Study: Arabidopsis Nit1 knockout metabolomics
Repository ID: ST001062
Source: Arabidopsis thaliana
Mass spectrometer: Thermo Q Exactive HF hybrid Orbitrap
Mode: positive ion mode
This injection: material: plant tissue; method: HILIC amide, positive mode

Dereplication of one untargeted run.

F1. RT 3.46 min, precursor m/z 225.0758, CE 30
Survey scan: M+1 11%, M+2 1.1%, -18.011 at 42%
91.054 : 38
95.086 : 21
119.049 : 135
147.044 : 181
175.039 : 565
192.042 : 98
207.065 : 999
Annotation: Sinapic acid, C11H12O5, [M+H]+, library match (level 2). SMILES COc1cc(C=CC(=O)O)cc(OC)c1O

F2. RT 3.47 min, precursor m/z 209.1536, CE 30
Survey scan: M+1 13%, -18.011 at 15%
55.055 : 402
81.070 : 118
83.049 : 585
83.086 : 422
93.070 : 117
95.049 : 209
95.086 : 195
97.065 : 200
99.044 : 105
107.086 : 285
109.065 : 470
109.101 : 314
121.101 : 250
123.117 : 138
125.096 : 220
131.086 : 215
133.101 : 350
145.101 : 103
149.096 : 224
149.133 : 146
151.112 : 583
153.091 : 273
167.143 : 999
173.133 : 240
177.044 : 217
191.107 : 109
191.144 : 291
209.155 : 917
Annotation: Composition C13H21O2+; not identified further.

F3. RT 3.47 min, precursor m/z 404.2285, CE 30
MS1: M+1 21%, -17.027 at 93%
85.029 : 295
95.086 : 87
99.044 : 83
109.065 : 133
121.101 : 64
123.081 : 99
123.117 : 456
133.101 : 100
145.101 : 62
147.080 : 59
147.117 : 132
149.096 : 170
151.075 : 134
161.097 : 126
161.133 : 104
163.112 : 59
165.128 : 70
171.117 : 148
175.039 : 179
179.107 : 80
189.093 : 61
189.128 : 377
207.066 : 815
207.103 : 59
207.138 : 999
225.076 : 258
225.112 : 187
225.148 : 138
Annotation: Likely formula C19H30O8 ([M+NH4]+, ion C19H34NO8+).

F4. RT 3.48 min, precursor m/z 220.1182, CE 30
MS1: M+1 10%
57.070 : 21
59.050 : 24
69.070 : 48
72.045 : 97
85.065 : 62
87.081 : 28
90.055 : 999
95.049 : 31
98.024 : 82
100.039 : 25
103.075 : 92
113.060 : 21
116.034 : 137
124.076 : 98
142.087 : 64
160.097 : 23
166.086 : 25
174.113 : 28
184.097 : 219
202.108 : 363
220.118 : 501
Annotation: pantothenic acid, C9H17NO5, [M+H]+, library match (level 2). SMILES C(O)(C(=O)NCCC(=O)O)C(C)(C)CO. Class: Organic oxygen compounds / Organooxygen compounds.

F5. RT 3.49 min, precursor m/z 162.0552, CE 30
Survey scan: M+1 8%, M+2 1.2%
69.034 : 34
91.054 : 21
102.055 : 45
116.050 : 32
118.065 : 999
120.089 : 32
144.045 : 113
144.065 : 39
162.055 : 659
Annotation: [M+H]+, C9H7NO2, OC(=O)c1c[nH]c2ccccc12, Indole-3-carboxylic acid [level 2] Isomers are not excluded. Class: Indoles and derivatives.

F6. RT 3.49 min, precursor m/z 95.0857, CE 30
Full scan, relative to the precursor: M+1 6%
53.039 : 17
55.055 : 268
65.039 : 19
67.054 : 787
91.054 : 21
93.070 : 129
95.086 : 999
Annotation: Composition C7H11+; not identified further.

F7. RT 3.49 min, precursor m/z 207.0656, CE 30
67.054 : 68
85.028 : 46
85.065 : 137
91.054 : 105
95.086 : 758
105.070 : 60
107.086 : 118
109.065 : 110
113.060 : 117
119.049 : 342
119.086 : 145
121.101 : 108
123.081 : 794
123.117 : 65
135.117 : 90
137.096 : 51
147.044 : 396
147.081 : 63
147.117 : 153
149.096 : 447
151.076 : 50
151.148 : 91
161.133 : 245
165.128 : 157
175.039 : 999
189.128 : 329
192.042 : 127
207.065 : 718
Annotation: Composition C11H11O4+; not identified further. May be an in-source fragment.

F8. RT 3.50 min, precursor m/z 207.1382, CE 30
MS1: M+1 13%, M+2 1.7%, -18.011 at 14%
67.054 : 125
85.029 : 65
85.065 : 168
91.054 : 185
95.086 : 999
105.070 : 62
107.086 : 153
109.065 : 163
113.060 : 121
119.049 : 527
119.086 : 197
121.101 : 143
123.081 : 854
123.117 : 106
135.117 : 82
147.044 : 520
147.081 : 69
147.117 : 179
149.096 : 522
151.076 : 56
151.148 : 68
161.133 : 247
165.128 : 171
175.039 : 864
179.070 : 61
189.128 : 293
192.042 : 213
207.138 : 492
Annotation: Composition C13H19O2+; not identified further. May be an in-source fragment.
